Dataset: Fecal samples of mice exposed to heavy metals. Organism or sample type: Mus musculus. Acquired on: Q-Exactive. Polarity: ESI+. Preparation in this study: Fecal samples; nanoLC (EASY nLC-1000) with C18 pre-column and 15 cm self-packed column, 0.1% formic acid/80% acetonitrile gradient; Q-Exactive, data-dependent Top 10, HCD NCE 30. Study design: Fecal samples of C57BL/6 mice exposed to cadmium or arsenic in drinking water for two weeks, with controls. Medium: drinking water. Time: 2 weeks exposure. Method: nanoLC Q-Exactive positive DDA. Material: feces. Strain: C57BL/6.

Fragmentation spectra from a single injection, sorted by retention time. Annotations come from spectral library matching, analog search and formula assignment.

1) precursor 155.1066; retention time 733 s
strong (>30%): 67.0551 [C5H7+] 81.0706 [C6H9+] 95.0861 [C7H11+] 97.0654 [C6H9O+] 109.1016 [C8H13+] 127.1121 [C8H15O+] 137.0963 [C9H13O+]
medium (5-30%): 71.0500 [C4H7O+] 85.0655 [C5H9O+] 93.0705 [C7H9+] 95.0497 [C6H7O+] 109.0654 [C7H9O+] 111.0810 [C7H11O+] 155.1069 [C9H15O2+ (precursor)]
Best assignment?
Composition C9H15O2+; not identified further. (p = 1.00)

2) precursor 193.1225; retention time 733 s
strong (>30%): 119.0858 [C9H11+] 133.1013 [C10H13+] 147.1170 [C11H15+] 175.1120 [C12H15O+] 175.1483 193.1226 [C12H17O2+ (precursor)]
medium (5-30%): 91.0549 [C7H7+] 93.0704 [C7H9+] 95.0862 [C7H11+] 105.0703 [C8H9+] 107.0859 [C8H11+] 109.1017 [C8H13+] 151.1118 [C10H15O+] 157.1015 [C12H13+]
Identity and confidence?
Composition C12H17O2+; not identified further. Possibly formed in the source. (p = 1.00)

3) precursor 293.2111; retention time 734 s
strong (>30%): 81.0706 [C6H9+] 93.0706 [C7H9+] 95.0861 [C7H11+] 105.0704 [C8H9+] 107.0860 [C8H11+] 109.0653 [C7H9O+] 119.0860 [C9H11+] 121.1016 [C9H13+] 123.0809 [C8H11O+] 133.1014 [C10H13+] 145.1015 [C11H13+] 147.1172 [C11H15+] 151.1119 [C10H15O+] 275.2011 [C18H27O2+]
Which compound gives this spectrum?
Composition C18H29O3+; not identified further. Likely class: Fatty Acyls. (p = 1.00)

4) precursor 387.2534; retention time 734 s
strong (>30%): 121.1017 [C9H13+] 201.0551 [C12H9O3+] 333.2221 [C24H29O+] 351.2326 [C24H31O2+] 369.2433 [C24H33O3+] 387.2543 [C24H35O4+ (precursor)]
medium (5-30%): 81.0706 [C6H9+] 95.0861 [C7H11+] 107.0861 [C8H11+] 109.1016 [C8H13+] 123.0810 [C8H11O+] 193.0503 [C10H9O4+] 351.0877 369.0974
What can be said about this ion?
Composition C24H35O4+; not identified further. Likely class: Steroids and steroid derivatives. (p = 0.99)

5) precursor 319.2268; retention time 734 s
strong (>30%): 81.0706 [C6H9+] 95.0861 [C7H11+] 97.0653 [C6H9O+] 99.0446 [C5H7O2+] 101.0602 [C5H9O2+] 107.0860 [C8H11+] 109.1016 [C8H13+] 115.0757 [C6H11O2+] 121.1015 [C9H13+] 135.1171 [C10H15+] 147.1172 [C11H15+] 159.1171 [C12H15+] 255.2114 [C19H27+] 301.2159 [C20H29O2+]
What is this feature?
Composition C20H31O3+; not identified further. (p = 1.00)

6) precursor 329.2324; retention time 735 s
strong (>30%): 67.0551 [C5H7+] 71.0500 [C4H7O+] 81.0706 [C6H9+] 91.0548 [C7H7+] 93.0705 [C7H9+] 95.0861 [C7H11+] 97.0654 [C6H9O+] 107.0860 [C8H11+] 109.1017 [C8H13+] 119.0859 [C9H11+] 121.1016 [C9H13+] 123.0808 [C8H11O+] 133.1015 [C10H13+] 275.2009 [C18H27O2+]
What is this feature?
Composition C18H33O5+; not identified further. (p = 1.00)

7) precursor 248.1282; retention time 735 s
strong (>30%): 70.0659 [C4H8N+ pyrrolinium (proline/pyrrolidine immonium)] 105.0704 [C8H9+] 116.0710 [C5H10NO2+]
medium (5-30%): 117.0373 202.0868 202.1229 [C13H16NO+] 248.1285 [C14H18NO3+ (precursor)]
Which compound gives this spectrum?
[M+H]+ of C14H17NO3; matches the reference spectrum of C(CC(=O)N1CCCC1C(=O)O)c1ccccc1.

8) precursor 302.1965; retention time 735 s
strong (>30%): 86.0971 [C5H12N+] 221.1538 [C14H21O2+] 238.1804 [C14H24NO2+]
medium (5-30%): 72.0816 [C4H10N+] 97.0653 [C6H9O+] 99.0447 [C5H7O2+] 101.0603 [C5H9O2+] 113.0601 [C6H9O2+] 132.1023 [C6H14NO2+] 156.1386 [C9H18NO+] 209.1177 [C12H17O3+] 249.1490 [C15H21O3+] 256.1911 [C14H26NO3+] 267.1596 [C15H23O4+]
Annotation?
C15H28NO5+; most likely C15H27NO5 as [M+H]+. No structure assigned. Likely class: Carboxylic acids and derivatives. (p = 0.94)

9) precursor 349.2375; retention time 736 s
strong (>30%): 81.0706 [C6H9+] 95.0861 [C7H11+] 107.0861 [C8H11+] 121.1016 [C9H13+] 133.1015 [C10H13+] 135.1172 [C10H15+] 147.1171 [C11H15+] 159.1170 [C12H15+] 161.1328 [C12H17+] 175.1484 [C13H19+] 257.1904 [C18H25O+] 285.1492 313.2170 [C21H29O2+] 331.2276 [C21H31O3+]
What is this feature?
Composition C21H33O4+; not identified further. (p = 1.00)

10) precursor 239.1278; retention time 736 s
strong (>30%): 111.0446 [C6H7O2+] 119.0860 [C9H11+] 121.1016 [C9H13+] 123.0808 [C8H11O+] 161.0965 [C11H13O+] 193.1226 [C12H17O2+] 203.1434 221.1537
medium (5-30%): 111.0810 [C7H11O+] 113.0602 [C6H9O2+] 133.1014 [C10H13+] 161.1328 [C12H17+] 175.1123 [C12H15O+] 221.1179 [C13H17O3+]
Best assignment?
Composition C13H19O4+; not identified further. (p = 0.96)

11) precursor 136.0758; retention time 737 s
strong (>30%): 118.0655 [C8H8N+] 136.0759 [C8H10NO+ (precursor)]
medium (5-30%): 91.0548 [C7H7+] 94.0657 [C6H8N+]
Best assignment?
Composition C8H10NO+; not identified further. (p = 1.00)

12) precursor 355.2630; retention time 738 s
strong (>30%): 81.0706 [C6H9+] 95.0862 [C7H11+] 159.1171 [C12H15+] 213.1644 [C16H21+] 355.2639 [C24H35O2+ (precursor)]
medium (5-30%): 93.0705 [C7H9+] 105.0704 [C8H9+] 107.0860 [C8H11+] 109.1017 [C8H13+] 121.1016 [C9H13+] 133.1015 [C10H13+] 145.1015 [C11H13+] 161.1328 [C12H17+] 294.2434
What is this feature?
Composition C24H35O2+; not identified further. (p = 0.99)

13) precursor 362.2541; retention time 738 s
strong (>30%): 95.0861 [C7H11+] 121.1016 [C9H13+] 139.1120 [C9H15O+] 203.1282 [C10H19O4+] 211.1333 273.1854 [C18H25O2+] 291.1961 [C18H27O3+] 309.2068 [C18H29O4+]
medium (5-30%): 81.0706 [C6H9+] 107.0861 [C8H11+] 109.1017 [C8H13+] 123.1172 [C9H15+] 125.0965 [C8H13O+] 189.1128 [C9H17O4+]
Identity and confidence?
C18H36NO6+; most likely C18H32O6 as [M+NH4]+. No structure assigned. (p = 0.97).
Chance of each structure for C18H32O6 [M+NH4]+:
- delta14-10-PhytoF, CCC(O)C=CC1OC(C(O)CCCCCCCC(=O)O)CC1O, p=0.12
- delta14-9-PhytoF, CCC(O)C=CC(O)C1CC(O)C(CCCCCCCC(=O)O)O1, p=0.07
- FA 18:2+4O, CCC(O)C1CC(O)C(C=CC(O)CCCCCCCC(=O)O)O1, p=0.04
- 9-hydroxy-10-oxooctadecanedioic acid, O=C(O)CCCCCCCC(=O)C(O)CCCCCCCC(=O)O, p=0.03
- none of these, p=0.74

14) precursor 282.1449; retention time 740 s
strong (>30%): 236.1396 [C12H18N3O2+] 282.1454 [C13H20N3O4+ (precursor)]
medium (5-30%): 165.0661 [C8H9N2O2+] 264.1350 [C13H18N3O3+]
Which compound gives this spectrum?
C13H20N3O4+; most likely C13H19N3O4 as [M+H]+. No structure assigned. Likely class: Carboxylic acids and derivatives. (p = 0.99).
Chance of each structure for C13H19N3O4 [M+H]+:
- Cc1nc(=O)[nH]c(C)c1CC(=O)NC(C(=O)O)C(C)C, p=0.47
- Cc1nn(C)c(=O)c(C(=O)NC(C(=O)O)C(C)C)c1C, p=0.05
- none of these, p=0.48

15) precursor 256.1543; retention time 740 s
strong (>30%): 111.0445 [C6H7O2+] 111.0810 [C7H11O+] 123.0444 [C7H7O2+] 163.0392 193.1228 [C12H17O2+] 239.1282 [C13H19O4+]
medium (5-30%): 107.0497 [C7H7O+] 109.0653 [C7H9O+] 113.0601 [C6H9O2+] 121.1016 [C9H13+] 123.0807 [C8H11O+] 135.0444 [C8H7O2+] 176.0709 [C10H10NO2+] 221.1175 [C13H17O3+]
Annotation?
Composition C13H22NO4+; not identified further. (p = 0.91)

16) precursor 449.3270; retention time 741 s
strong (>30%): 81.0706 [C6H9+] 95.0861 [C7H11+] 137.0460 211.1485 [C16H19+] 253.1953 255.2113 [C19H27+] 271.2061 [C19H27O+] 395.2952 [C27H39O2+] 413.3058 [C27H41O3+]
medium (5-30%): 99.0809 [C6H11O+] 109.1016 [C8H13+] 145.1014 [C11H13+] 159.1172 [C12H15+] 270.1983 [C19H26O+•]
Identity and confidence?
Composition C27H45O5+; not identified further. Likely class: Steroids and steroid derivatives. (p = 1.00).
Chance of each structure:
- CC(CCCC(C)C1C(O)CC2C3C(O)CC4CC(O)CCC4(C)C3CC(O)C21C)C(=O)O as [M+H-H2O]+, p=0.15
- 7beta,12alpha-Dihydroxy-3-oxo-5beta-cholestan-26-oic acid, CC(CCCC(C)C1CCC2C3C(O)CC4CC(=O)CCC4(C)C3CC(O)C12C)C(=O)O as [M+H]+, p=0.07
- none of these, p=0.78

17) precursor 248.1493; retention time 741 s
strong (>30%): 70.0659 [C4H8N+] 116.0709 [C5H10NO2+]
medium (5-30%): 105.0703 [C8H9+] 111.0809 [C7H11O+] 155.1068 [C9H15O2+] 202.1230
Which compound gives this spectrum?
Composition C11H22NO5+; not identified further. Likely class: Carboxylic acids and derivatives. (p = 0.99)

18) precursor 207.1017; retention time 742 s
strong (>30%): 99.0446 [C5H7O2+] 147.0807 [C10H11O+] 161.0963 [C11H13O+] 189.0913 [C12H13O2+]
medium (5-30%): 71.0500 [C4H7O+] 91.0548 [C7H7+] 105.0704 [C8H9+] 119.0859 [C9H11+] 121.0653 [C8H9O+] 133.1014 [C10H13+] 143.0859 [C11H11+] 146.0725 189.0554 207.1012 [C12H15O3+ (precursor)]
Best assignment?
Composition C12H15O3+; not identified further. (p = 1.00)

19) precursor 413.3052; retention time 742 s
strong (>30%): 95.0861 [C7H11+] 141.0912 [C8H13O2+] 211.1487 [C16H19+] 253.1954 [C19H25+] 271.2061 [C19H27O+] 395.2954 [C27H39O2+]
medium (5-30%): 81.0706 [C6H9+] 123.0808 [C8H11O+] 145.1014 [C11H13+] 159.1172 [C12H15+] 161.1326 [C12H17+] 255.2112 [C19H27+] 396.2397 413.3051 [C27H41O3+ (precursor)]
What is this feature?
Composition C27H41O3+; not identified further. Likely class: Steroids and steroid derivatives. Possibly formed in the source. (p = 1.00)

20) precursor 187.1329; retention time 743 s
strong (>30%): 81.0706 [C6H9+] 123.1172 [C9H15+] 133.1015 [C10H13+]
medium (5-30%): 67.0551 [C5H7+] 71.0499 [C4H7O+] 83.0862 [C6H11+] 93.0705 [C7H9+] 109.0653 [C7H9O+] 109.1016 [C8H13+] 111.0809 124.0760 151.1121 [C10H15O+] 169.1225 [C10H17O2+] 187.1333 [C10H19O3+ (precursor)]
Identity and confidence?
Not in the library, but it fragments like 3-hydroxy-8-undecenoic acid (CCC=CCCCCC(O)CC(=O)O) offset by -14.0157 = -CH2. (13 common, 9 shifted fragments) So [M+H]+ of C10H18O3. The scaffold is a hypothesis.
